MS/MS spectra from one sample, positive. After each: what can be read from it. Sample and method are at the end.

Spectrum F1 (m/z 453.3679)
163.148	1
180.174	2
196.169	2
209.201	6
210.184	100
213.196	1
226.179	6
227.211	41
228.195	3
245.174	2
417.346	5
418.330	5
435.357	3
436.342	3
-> Tentative composition C26H49N2O4+. RT = 535 s.
Assigned peaks: 418.330: C26H44NO3+ (H2O + NH3 lost) | 417.346: C26H45N2O2+ (2 H2O lost) | 227.211: C13H27N2O+ | 226.179: C13H24NO2+ | 210.184: C13H24NO+ | 209.201: C13H25N2+

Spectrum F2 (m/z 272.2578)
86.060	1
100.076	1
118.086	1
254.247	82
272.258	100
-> C16H34NO2+; most likely C16H33NO2 as [M+H]+. No structure assigned. RT = 459 s.
Assigned peaks: 272.258: precursor | 254.247: C16H32NO+ (H2O lost)

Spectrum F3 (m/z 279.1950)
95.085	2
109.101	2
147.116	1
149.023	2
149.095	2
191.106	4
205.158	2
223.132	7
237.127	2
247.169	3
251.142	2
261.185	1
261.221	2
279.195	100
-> The ion is C17H27O3+. RT = 556 s.
Assigned peaks: 279.195: precursor | 261.185: C17H25O2+ (H2O lost) | 247.169: C16H23O2+ (CH4O lost) | 223.132: C13H19O3+ (C4H8 lost) | 205.158: C14H21O+ (C3H6O2 lost) | 191.106: C12H15O2+ (C5H12O lost) | 149.095: C10H13O+ | 147.116: C11H15+ | 109.101: C8H13+ | 95.085: C7H11+

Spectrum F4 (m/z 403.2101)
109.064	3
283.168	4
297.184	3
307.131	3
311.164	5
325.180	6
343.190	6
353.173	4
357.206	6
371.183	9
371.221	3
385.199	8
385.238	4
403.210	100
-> The ion is C23H31O6+. RT = 541 s.
Assigned peaks: 403.210: precursor | 385.199: C23H29O5+ (H2O lost) | 371.183: C22H27O5+ (CH4O lost) | 353.173: C22H25O4+ (CH6O2 lost) | 343.190: C21H27O4+ (C2H4O2 lost) | 325.180: C21H25O3+ (C2H6O3 lost) | 311.164: C20H23O3+ (C3H8O3 lost) | 307.131: C20H19O3+ (C3H12O3 lost) | 297.184: C20H25O2+ | 283.168: C19H23O2+ | 109.064: C7H9O+

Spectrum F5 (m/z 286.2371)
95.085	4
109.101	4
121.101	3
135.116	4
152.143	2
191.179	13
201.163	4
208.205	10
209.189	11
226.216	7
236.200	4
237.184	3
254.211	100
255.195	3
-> C16H32NO3+; most likely C16H31NO3 as [M+H]+. No structure assigned. RT = 542 s.
Assigned peaks: 254.211: C15H28NO2+ (CH4O lost) | 236.200: C15H26NO+ (CH6O2 lost) | 226.216: C14H28NO+ (C2H4O2 lost) | 209.189: C14H25O+ (C2H7NO2 lost) | 208.205: C14H26N+ (C2H6O3 lost) | 191.179: C14H23+ (C2H9NO3 lost) | 135.116: C10H15+

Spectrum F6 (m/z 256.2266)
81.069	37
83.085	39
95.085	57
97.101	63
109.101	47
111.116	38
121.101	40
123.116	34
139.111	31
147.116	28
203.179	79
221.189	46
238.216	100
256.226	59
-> The ion is C15H30NO2+. RT = 556 s.
Assigned peaks: 256.226: precursor | 238.216: C15H28NO+ (H2O lost) | 221.189: C15H25O+ (H2O + NH3 lost) | 203.179: C15H23+ (2 H2O + NH3 lost) | 139.111: C9H15O+ | 123.116: C9H15+ | 121.101: C9H13+ | 111.116: C8H15+ | 109.101: C8H13+ | 97.101: C7H13+ | 95.085: C7H11+ | 83.085: C6H11+ | 81.069: C6H9+

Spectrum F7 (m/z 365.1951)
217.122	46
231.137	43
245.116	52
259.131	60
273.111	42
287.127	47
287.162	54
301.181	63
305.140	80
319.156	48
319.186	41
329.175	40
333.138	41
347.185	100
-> C20H29O6+; most likely C20H28O6 as [M+H]+. No structure assigned. RT = 427 s.
Assigned peaks: 347.185: C20H27O5+ (H2O lost) | 287.162: C18H23O3+ (C2H6O3 lost) | 287.127: C17H19O4+ (C3H10O2 lost) | 259.131: C16H19O3+ | 245.116: C15H17O3+ | 231.137: C15H19O2+ | 217.122: C14H17O2+

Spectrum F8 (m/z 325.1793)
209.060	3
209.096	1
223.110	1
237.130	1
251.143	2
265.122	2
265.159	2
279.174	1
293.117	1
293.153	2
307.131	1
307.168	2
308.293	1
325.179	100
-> The ion is C21H25O3+. RT = 533 s.
Assigned peaks: 325.179: precursor | 307.168: C21H23O2+ (H2O lost) | 293.153: C20H21O2+ (CH4O lost) | 279.174: C20H23O+ (CH2O2 lost) | 265.122: C18H17O2+ (C3H8O lost) | 251.143: C18H19O+ (C3H6O2 lost) | 223.110: C16H15O+ | 209.096: C15H13O+ | 209.060: C14H9O2+

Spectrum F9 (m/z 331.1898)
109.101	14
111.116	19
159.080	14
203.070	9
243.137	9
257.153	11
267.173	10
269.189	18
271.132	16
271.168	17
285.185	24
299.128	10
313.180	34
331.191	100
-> The ion is C20H27O4+. RT = 477 s.
Assigned peaks: 331.191: precursor | 313.180: C20H25O3+ (H2O lost) | 285.185: C19H25O2+ (CH2O2 lost) | 271.168: C18H23O2+ (C2H4O2 lost) | 271.132: C17H19O3+ (C3H8O lost) | 269.189: C19H25O+ (CH2O3 lost) | 267.173: C19H23O+ (CH2O2 + H2O lost) | 257.153: C17H21O2+ (C3H6O2 lost) | 243.137: C16H19O2+ (C4H8O2 lost) | 203.070: C12H11O3+ | 159.080: C11H11O+ | 111.116: C8H15+ | 109.101: C8H13+

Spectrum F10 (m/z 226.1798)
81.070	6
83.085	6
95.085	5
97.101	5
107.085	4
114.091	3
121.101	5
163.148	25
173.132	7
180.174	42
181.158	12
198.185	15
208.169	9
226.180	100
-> The ion is C13H24NO2+. RT = 392 s.
Ranked candidates: 13-amino-13-oxotridecanoic acid, NC(=O)CCCCCCCCCCCC(=O)O as [M+H-H2O]+ (in silico) 9% | azacyclotetradecane-2,14-dione, O=C1CCCCCCCCCCCC(=O)N1 as [M+H]+ 3% | 12-(methylamino)-12-oxododecanoic acid, CNC(=O)CCCCCCCCCCC(=O)O as [M+H-H2O]+ 3% | other 85%
Assigned peaks: 226.180: precursor | 208.169: C13H22NO+ (H2O lost) | 198.185: C12H24NO+ (CO lost) | 181.158: C12H21O+ (CH3NO lost) | 180.174: C12H22N+ (CH2O2 lost) | 173.132: C13H17+ (2 H2O + NH3 lost) | 163.148: C12H19+ (CH5NO2 lost) | 121.101: C9H13+ | 114.091: C6H12NO+ | 107.085: C8H11+ | 97.101: C7H13+ | 95.085: C7H11+ | 83.085: C6H11+ | 81.070: C6H9+

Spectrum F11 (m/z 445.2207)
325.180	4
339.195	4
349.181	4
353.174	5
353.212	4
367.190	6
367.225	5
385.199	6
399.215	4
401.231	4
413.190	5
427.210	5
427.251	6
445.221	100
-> The ion is C25H33O7+. RT = 525 s.
Assigned peaks: 445.221: precursor | 427.210: C25H31O6+ (H2O lost) | 401.231: C24H33O5+ (CO2 lost) | 399.215: C24H31O5+ (CH2O2 lost) | 385.199: C23H29O5+ (C2H4O2 lost) | 367.225: C24H31O3+ (CH2O4 lost) | 367.190: C23H27O4+ (C2H6O3 lost) | 353.174: C22H25O4+ (C3H8O3 lost) | 339.195: C22H27O3+

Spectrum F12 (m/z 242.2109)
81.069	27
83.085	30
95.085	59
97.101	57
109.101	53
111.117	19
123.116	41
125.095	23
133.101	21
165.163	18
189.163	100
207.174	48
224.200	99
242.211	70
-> The ion is C14H28NO2+. RT = 530 s.
Assigned peaks: 242.211: precursor | 224.200: C14H26NO+ (H2O lost) | 207.174: C14H23O+ (H2O + NH3 lost) | 189.163: C14H21+ (2 H2O + NH3 lost) | 165.163: C12H21+ (C2H7NO2 lost) | 133.101: C10H13+ | 125.095: C8H13O+ | 123.116: C9H15+ | 111.117: C8H15+ | 109.101: C8H13+ | 97.101: C7H13+ | 95.085: C7H11+ | 83.085: C6H11+ | 81.069: C6H9+

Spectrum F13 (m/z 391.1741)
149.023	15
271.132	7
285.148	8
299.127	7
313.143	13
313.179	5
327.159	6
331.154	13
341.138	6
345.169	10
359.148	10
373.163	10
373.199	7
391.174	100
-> The ion is C21H27O7+. RT = 418 s.
Assigned peaks: 391.174: precursor | 373.163: C21H25O6+ (H2O lost) | 359.148: C20H23O6+ (CH4O lost) | 345.169: C20H25O5+ (CH2O2 lost) | 341.138: C20H21O5+ (CH6O2 lost) | 331.154: C19H23O5+ (C2H4O2 lost) | 327.159: C20H23O4+ (CH2O2 + H2O lost) | 313.179: C20H25O3+ (CH2O4 lost) | 313.143: C19H21O4+ (C2H6O3 lost) | 299.127: C18H19O4+ (C3H8O3 lost) | 285.148: C18H21O3+ | 271.132: C17H19O3+ | 149.023: C8H5O3+

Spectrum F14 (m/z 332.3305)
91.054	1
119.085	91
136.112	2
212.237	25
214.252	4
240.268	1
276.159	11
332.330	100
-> The ion is C23H42N+. Class: Benzene and substituted derivatives. RT = 551 s.
Assigned peaks: 332.330: precursor | 214.252: C14H32N+ | 212.237: C14H30N+ | 119.085: C9H11+

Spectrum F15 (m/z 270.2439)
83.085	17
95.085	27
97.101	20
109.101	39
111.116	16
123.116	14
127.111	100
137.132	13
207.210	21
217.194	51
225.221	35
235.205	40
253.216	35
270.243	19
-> The ion is C16H32NO2+. RT = 540 s.
Assigned peaks: 270.243: precursor | 253.216: C16H29O2+ (NH3 lost) | 235.205: C16H27O+ (H2O + NH3 lost) | 225.221: C15H29O+ (CH3NO lost) | 217.194: C16H25+ (2 H2O + NH3 lost) | 207.210: C15H27+ (CH5NO2 lost) | 137.132: C10H17+ | 127.111: C8H15O+ | 123.116: C9H15+ | 111.116: C8H15+ | 109.101: C8H13+ | 97.101: C7H13+ | 95.085: C7H11+ | 83.085: C6H11+

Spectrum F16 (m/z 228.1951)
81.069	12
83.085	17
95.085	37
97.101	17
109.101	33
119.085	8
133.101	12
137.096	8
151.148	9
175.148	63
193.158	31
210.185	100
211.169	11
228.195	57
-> The ion is C13H26NO2+. Class: Fatty Acyls. RT = 498 s.
Assigned peaks: 228.195: precursor | 211.169: C13H23O2+ (NH3 lost) | 210.185: C13H24NO+ (H2O lost) | 193.158: C13H21O+ (H2O + NH3 lost) | 175.148: C13H19+ (2 H2O + NH3 lost) | 151.148: C11H19+ (C2H7NO2 lost) | 133.101: C10H13+ (C3H13NO2 lost) | 119.085: C9H11+ | 109.101: C8H13+ | 97.101: C7H13+ | 95.085: C7H11+ | 83.085: C6H11+ | 81.069: C6H9+

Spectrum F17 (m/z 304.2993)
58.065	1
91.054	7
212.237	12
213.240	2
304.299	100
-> Benzododecinium, CCCCCCCCCCCC[N+](C)(C)Cc1ccccc1 or a close isomer (C21H38N, [M]+). Class: Benzene and substituted derivatives. RT = 528 s.
Ranked candidates for C21H38N [M]+: Benzododecinium, CCCCCCCCCCCC[N+](C)(C)Cc1ccccc1 97% | other 3%
Assigned peaks: 304.299: precursor | 212.237: C14H30N+ (C7H8 lost) | 91.054: C7H7+ | 58.065: C3H8N+

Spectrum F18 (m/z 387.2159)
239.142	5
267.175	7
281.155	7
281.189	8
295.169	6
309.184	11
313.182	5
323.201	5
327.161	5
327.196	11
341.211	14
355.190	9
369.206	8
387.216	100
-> The ion is C23H31O5+. RT = 546 s.
Assigned peaks: 387.216: precursor | 369.206: C23H29O4+ (H2O lost) | 355.190: C22H27O4+ (CH4O lost) | 341.211: C22H29O3+ (CH2O2 lost) | 323.201: C22H27O2+ (CH2O2 + H2O lost) | 309.184: C21H25O2+ (C2H6O3 lost) | 295.169: C20H23O2+ (C3H8O3 lost) | 281.189: C20H25O+ | 239.142: C17H19O+

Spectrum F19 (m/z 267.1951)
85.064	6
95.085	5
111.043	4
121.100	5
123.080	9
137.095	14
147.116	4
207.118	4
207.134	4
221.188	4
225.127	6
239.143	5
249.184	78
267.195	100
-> The ion is C16H27O3+. RT = 558 s.
Assigned peaks: 267.195: precursor | 249.184: C16H25O2+ (H2O lost) | 147.116: C11H15+ | 137.095: C9H13O+ | 123.080: C8H11O+ | 121.100: C9H13+ | 111.043: C6H7O2+ | 95.085: C7H11+ | 85.064: C5H9O+

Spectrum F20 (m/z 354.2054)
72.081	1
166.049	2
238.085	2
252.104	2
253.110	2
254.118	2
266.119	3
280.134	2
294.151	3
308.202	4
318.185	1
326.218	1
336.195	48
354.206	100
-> The ion is C22H28NO3+. RT = 562 s.
Assigned peaks: 354.206: precursor | 336.195: C22H26NO2+ (H2O lost) | 254.118: C16H16NO2+ | 166.049: C8H8NO3+

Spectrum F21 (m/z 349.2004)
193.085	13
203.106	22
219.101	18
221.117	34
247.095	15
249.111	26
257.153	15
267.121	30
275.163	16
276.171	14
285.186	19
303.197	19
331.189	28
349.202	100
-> The ion is C20H29O5+. RT = 471 s.
Assigned peaks: 349.202: precursor | 331.189: C20H27O4+ (H2O lost) | 276.171: C17H24O3+• | 275.163: C17H23O3+ (C3H6O2 lost) | 267.121: C14H19O5+ (C6H10 lost) | 257.153: C17H21O2+ (C3H8O3 lost) | 249.111: C14H17O4+ | 247.095: C14H15O4+ | 221.117: C13H17O3+ | 219.101: C13H15O3+ | 203.106: C13H15O2+ | 193.085: C11H13O3+

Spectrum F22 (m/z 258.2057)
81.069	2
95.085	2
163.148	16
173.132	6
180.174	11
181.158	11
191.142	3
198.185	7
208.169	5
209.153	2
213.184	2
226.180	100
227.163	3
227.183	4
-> C14H28NO3+; most likely C14H27NO3 as [M+H]+. No structure assigned. Class: Fatty Acyls. RT = 485 s.
Ranked candidates for C14H27NO3 [M+H]+: COC(=O)CCCCCCCCCCCC(N)=O (in silico) 9% | 14-amino-14-oxotetradecanoic acid, NC(=O)CCCCCCCCCCCCC(=O)O (in silico) 3% | other 88%
Assigned peaks: 226.180: C13H24NO2+ (CH4O lost) | 208.169: C13H22NO+ (CH6O2 lost) | 198.185: C12H24NO+ (C2H4O2 lost) | 181.158: C12H21O+ (C2H7NO2 lost) | 180.174: C12H22N+ (C2H6O3 lost) | 173.132: C13H17+ (CH11NO3 lost) | 163.148: C12H19+ (C2H9NO3 lost)

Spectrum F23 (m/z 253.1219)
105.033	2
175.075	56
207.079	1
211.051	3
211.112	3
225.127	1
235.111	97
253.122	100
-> C17H17O2+; most likely C17H16O2 as [M+H]+. No structure assigned. RT = 526 s.
Assigned peaks: 253.122: precursor | 235.111: C17H15O+ (H2O lost) | 175.075: C11H11O2+ (C6H6 lost)

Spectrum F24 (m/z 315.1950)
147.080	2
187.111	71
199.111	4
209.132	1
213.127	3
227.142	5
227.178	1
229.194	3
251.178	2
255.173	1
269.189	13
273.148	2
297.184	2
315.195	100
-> C20H26O3, seen as [M+H]+. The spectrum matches 1,4a-dimethyl-9-oxo-7-propan-2-yl-3,4,10,10a-tetrahydro-2H-phenanthrene-1-carboxylic acid, CC(C)c1ccc2c(c1)C(=O)CC1C(C)(C(=O)O)CCCC21C (MSI level 2). (Lipids and lipid-like molecules > Prenol lipids). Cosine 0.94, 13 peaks. RT = 554 s.
Assigned peaks: 315.195: precursor | 273.148: C17H21O3+ (C3H6 lost) | 269.189: C19H25O+ (CH2O2 lost) | 251.178: C19H23+ (CH2O2 + H2O lost) | 227.178: C17H23+ (C3H4O3 lost) | 227.142: C16H19O+ (C4H8O2 lost) | 213.127: C15H17O+ | 209.132: C16H17+ | 199.111: C14H15O+ | 187.111: C13H15O+ | 147.080: C10H11O+

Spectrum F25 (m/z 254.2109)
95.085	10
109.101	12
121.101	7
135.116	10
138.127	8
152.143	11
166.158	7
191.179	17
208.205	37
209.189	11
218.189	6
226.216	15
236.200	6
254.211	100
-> The ion is C15H28NO2+. RT = 542 s.
Assigned peaks: 254.211: precursor | 236.200: C15H26NO+ (H2O lost) | 226.216: C14H28NO+ (CO lost) | 218.189: C15H24N+ (2 H2O lost) | 209.189: C14H25O+ (CH3NO lost) | 208.205: C14H26N+ (CH2O2 lost) | 191.179: C14H23+ (CH5NO2 lost) | 166.158: C11H20N+ (C4H8O2 lost) | 152.143: C10H18N+ | 138.127: C9H16N+ | 135.116: C10H15+ | 121.101: C9H13+ | 109.101: C8H13+ | 95.085: C7H11+

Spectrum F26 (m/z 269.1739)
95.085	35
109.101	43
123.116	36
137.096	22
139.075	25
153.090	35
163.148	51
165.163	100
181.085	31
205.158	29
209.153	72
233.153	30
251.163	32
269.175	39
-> The ion is C15H25O4+. RT = 497 s.
Assigned peaks: 269.175: precursor | 251.163: C15H23O3+ (H2O lost) | 233.153: C15H21O2+ (2 H2O lost) | 209.153: C13H21O2+ (C2H4O2 lost) | 205.158: C14H21O+ (CH2O2 + H2O lost) | 181.085: C10H13O3+ (C5H12O lost) | 165.163: C12H21+ | 163.148: C12H19+ | 153.090: C9H13O2+ | 139.075: C8H11O2+ | 137.096: C9H13O+ | 123.116: C9H15+ | 109.101: C8H13+ | 95.085: C7H11+

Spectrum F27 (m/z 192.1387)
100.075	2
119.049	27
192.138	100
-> The ion is C12H18NO+. Class: Benzene and substituted derivatives. RT = 418 s.
Assigned peaks: 192.138: precursor | 119.049: C8H7O+ (C4H11N lost) | 100.075: C5H10NO+ (C7H8 lost)

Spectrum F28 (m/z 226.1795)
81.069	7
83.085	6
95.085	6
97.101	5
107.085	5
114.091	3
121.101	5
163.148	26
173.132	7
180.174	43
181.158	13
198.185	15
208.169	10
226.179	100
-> The ion is C13H24NO2+. RT = 485 s.
Assigned peaks: 226.179: precursor | 208.169: C13H22NO+ (H2O lost) | 198.185: C12H24NO+ (CO lost) | 181.158: C12H21O+ (CH3NO lost) | 180.174: C12H22N+ (CH2O2 lost) | 173.132: C13H17+ (2 H2O + NH3 lost) | 163.148: C12H19+ (CH5NO2 lost) | 121.101: C9H13+ | 114.091: C6H12NO+ | 107.085: C8H11+ | 97.101: C7H13+ | 95.085: C7H11+ | 83.085: C6H11+ | 81.069: C6H9+

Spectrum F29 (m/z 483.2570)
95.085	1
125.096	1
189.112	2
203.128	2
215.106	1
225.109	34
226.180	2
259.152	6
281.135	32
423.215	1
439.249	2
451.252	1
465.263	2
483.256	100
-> C23H40NaO9+; most likely C23H40O9 as [M+Na]+. No structure assigned. Class: Glycerolipids. RT = 545 s.
Assigned peaks: 483.256: precursor | 281.135: C13H22NaO5+ | 259.152: C13H23O5+ | 225.109: C10H18NaO4+ | 203.128: C10H19O4+ | 189.112: C9H17O4+ | 95.085: C7H11+

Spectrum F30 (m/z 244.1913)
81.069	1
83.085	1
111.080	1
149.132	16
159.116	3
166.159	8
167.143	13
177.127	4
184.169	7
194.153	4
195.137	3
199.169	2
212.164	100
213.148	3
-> C13H26NO3+; most likely C13H25NO3 as [M+H]+. No structure assigned. Class: Fatty Acyls. RT = 441 s.
Assigned peaks: 212.164: C12H22NO2+ (CH4O lost) | 194.153: C12H20NO+ (CH6O2 lost) | 184.169: C11H22NO+ (C2H4O2 lost) | 167.143: C11H19O+ (C2H7NO2 lost) | 166.159: C11H20N+ (C2H6O3 lost) | 149.132: C11H17+ (C2H9NO3 lost)

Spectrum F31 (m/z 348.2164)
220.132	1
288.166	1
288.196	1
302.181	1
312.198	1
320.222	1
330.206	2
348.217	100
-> The ion is C20H30NO4+. RT = 520 s.
Assigned peaks: 348.217: precursor | 330.206: C20H28NO3+ (H2O lost) | 220.132: C13H18NO2+

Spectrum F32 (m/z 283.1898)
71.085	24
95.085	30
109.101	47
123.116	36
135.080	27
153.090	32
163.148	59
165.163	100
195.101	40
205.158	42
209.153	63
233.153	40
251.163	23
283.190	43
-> C16H27O4+; most likely C16H26O4 as [M+H]+. No structure assigned. RT = 551 s.
Assigned peaks: 283.190: precursor | 251.163: C15H23O3+ (CH4O lost) | 233.153: C15H21O2+ (CH6O2 lost) | 209.153: C13H21O2+ (C3H6O2 lost) | 205.158: C14H21O+ (C2H6O3 lost) | 195.101: C11H15O3+ (C5H12O lost) | 165.163: C12H21+ | 163.148: C12H19+ | 153.090: C9H13O2+ | 135.080: C9H11O+ | 123.116: C9H15+ | 109.101: C8H13+ | 95.085: C7H11+ | 71.085: C5H11+

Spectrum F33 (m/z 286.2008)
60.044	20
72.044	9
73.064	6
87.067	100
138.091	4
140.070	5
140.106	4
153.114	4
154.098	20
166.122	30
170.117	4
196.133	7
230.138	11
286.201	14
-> The ion is C15H28NO4+. RT = 548 s.
Assigned peaks: 286.201: precursor | 230.138: C11H20NO4+ (C4H8 lost) | 196.133: C11H18NO2+ (C4H10O2 lost) | 170.117: C9H16NO2+ | 166.122: C10H16NO+ | 140.106: C8H14NO+ | 140.070: C7H10NO2+ | 73.064: C4H9O+ | 72.044: C3H6NO+ | 60.044: C2H6NO+

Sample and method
Source given for the study: environmental samples
MS platform: Q Exactive
Study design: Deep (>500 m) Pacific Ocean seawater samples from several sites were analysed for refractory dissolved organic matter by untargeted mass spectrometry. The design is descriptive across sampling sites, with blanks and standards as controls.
Run details: setting: Eastern Tropical North Pacific, deep water (>500 m); material: deep seawater dissolved organic matter
Project: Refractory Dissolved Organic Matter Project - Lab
